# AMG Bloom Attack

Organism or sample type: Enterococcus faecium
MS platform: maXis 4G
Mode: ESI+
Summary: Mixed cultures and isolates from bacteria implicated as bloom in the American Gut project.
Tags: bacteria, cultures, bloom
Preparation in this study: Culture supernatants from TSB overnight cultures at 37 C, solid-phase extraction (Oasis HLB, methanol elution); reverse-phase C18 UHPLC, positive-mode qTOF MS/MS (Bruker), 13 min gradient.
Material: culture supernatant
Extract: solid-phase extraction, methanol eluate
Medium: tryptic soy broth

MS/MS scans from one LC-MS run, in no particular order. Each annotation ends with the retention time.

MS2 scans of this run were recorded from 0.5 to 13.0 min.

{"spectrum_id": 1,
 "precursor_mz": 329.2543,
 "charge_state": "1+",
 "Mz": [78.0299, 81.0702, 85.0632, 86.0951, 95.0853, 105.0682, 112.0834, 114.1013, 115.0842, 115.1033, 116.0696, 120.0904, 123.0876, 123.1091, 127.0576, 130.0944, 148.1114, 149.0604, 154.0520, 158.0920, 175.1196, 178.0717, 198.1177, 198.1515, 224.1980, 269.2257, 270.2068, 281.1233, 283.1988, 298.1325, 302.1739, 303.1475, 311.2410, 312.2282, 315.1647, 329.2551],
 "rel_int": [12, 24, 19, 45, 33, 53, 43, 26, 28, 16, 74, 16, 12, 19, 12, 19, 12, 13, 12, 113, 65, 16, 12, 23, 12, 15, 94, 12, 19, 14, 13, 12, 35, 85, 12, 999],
 "ann": ["", "C6H9+", "", "C5H12N+", "C7H11+", "C8H9+", "", "C5H12N3+", "", "", "C5H10NO2+", "", "", "", "", "", "C10H14N+", "C9H9O2+", "", "C6H12N3O2+", "C6H15N4O2+", "", "", "", "", "", "C15H28NO3+", "", "C15H27N2O3+", "", "", "", "C16H31N4O2+", "C16H30N3O3+", "", "precursor"]}
Interpretation: Likely formula C16H32N4O3 ([M+H]+, ion C16H33N4O3+). RT = 3.0 min.
Structure candidates for C16H32N4O3 [M+H]+, most likely first: C10:0 N-Acyl Arginine, CCCCCCCCCC(=O)NC(CCCNC(=N)N)C(=O)O (in silico) (13%); something else (87%)

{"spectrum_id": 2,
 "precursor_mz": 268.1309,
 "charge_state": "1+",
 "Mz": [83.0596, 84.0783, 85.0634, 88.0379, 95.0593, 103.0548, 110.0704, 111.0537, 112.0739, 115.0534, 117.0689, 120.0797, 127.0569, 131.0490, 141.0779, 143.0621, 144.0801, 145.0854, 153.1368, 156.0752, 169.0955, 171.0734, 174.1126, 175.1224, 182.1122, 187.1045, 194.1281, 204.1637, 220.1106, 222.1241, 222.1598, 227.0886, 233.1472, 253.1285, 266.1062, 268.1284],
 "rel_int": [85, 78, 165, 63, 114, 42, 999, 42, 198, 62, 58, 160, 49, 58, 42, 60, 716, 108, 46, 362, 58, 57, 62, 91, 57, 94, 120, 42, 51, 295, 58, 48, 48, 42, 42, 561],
 "ann": ["C4H7N2+", "", "", "C3H6NO2+", "C5H7N2+", "C8H7+", "C5H8N3+", "C5H7N2O+", "", "C9H7+", "C9H9+", "C8H10N+", "", "C9H7O+", "", "", "C10H10N+", "", "C9H17N2+", "C6H10N3O2+", "C8H13N2O2+", "", "C8H16NO3+", "C11H15N2+", "", "", "C10H16N3O+", "", "", "C11H16N3O2+", "", "", "", "", "", "precursor"]}
Interpretation: Likely formula C12H17N3O4 ([M+H]+, ion C12H18N3O4+). Likely class: Carboxylic acids and derivatives. RT = 1.5 min

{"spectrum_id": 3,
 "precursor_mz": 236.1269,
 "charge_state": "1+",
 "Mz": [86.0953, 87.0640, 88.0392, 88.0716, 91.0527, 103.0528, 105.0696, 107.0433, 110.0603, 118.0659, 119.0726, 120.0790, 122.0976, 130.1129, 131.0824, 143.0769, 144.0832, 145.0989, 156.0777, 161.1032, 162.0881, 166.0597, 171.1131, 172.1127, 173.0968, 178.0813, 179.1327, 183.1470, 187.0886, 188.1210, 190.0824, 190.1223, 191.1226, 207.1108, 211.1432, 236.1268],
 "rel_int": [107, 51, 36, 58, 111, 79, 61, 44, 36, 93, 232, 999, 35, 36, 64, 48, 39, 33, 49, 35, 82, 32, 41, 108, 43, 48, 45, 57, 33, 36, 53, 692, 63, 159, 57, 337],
 "ann": ["C5H12N+", "", "", "", "C7H7+", "C8H7+", "C8H9+", "", "", "C8H8N+", "", "C8H10N+", "", "", "", "", "", "", "", "", "", "", "", "C12H14N+", "C12H13O+", "", "", "", "", "", "", "C12H16NO+", "", "", "", "precursor"]}
Interpretation: Likely formula C13H17NO3 ([M+H]+, ion C13H18NO3+). Likely class: Carboxylic acids and derivatives. RT = 1.0 min

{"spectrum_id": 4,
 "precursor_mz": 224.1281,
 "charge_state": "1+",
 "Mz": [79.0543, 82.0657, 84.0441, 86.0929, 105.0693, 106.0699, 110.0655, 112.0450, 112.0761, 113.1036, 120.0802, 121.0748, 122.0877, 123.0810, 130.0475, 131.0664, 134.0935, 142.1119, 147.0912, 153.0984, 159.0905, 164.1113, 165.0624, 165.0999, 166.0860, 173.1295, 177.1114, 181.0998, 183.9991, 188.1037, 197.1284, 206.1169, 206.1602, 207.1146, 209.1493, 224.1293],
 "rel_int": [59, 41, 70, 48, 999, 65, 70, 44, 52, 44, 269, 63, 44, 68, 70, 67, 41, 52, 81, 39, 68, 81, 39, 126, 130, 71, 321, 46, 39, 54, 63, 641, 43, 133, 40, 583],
 "ann": ["C6H7+", "C5H8N+", "C4H6NO+", "", "C8H9+", "", "", "", "C6H10NO+", "", "C8H10N+", "", "", "C8H11O+", "", "", "", "", "", "", "", "", "", "", "C9H12NO2+", "", "", "", "", "", "", "C12H16NO2+", "", "", "", "precursor"]}
Interpretation: Ion formula C12H18NO3+; adduct and structure open. RT = 0.7 min

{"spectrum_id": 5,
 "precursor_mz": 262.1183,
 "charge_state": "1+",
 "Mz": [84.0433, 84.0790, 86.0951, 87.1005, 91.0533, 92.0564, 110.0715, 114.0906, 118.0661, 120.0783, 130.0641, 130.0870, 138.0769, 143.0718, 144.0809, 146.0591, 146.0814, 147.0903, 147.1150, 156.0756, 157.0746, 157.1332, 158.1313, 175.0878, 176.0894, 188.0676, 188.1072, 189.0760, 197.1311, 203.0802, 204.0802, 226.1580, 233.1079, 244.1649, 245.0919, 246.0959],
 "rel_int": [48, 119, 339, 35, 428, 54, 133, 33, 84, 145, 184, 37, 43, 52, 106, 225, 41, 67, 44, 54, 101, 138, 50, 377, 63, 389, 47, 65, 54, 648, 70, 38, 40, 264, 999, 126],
 "ann": ["C4H6NO+", "C5H10N+", "C5H12N+", "", "C7H7+", "", "C5H8N3+", "", "C8H8N+", "", "C9H8N+", "", "", "", "C10H10N+", "C9H8NO+", "C6H12NO3+", "C9H11N2+", "C11H15+", "C6H10N3O2+", "C10H9N2+", "", "", "C10H11N2O+", "", "", "C12H14NO+", "", "", "C11H11N2O2+", "", "", "", "", "C13H13N2O3+", ""]}
Interpretation: Likely formula C13H15N3O3 ([M+H]+, ion C13H16N3O3+). RT = 1.2 min.
Structure candidates for C13H15N3O3 [M+H]+, most likely first: 2-[(2S,5S)-5-benzyl-3,6-dioxopiperazin-2-yl]acetamide, NC(=O)CC1NC(=O)C(Cc2ccccc2)NC1=O (in silico) (21%); something else (79%)
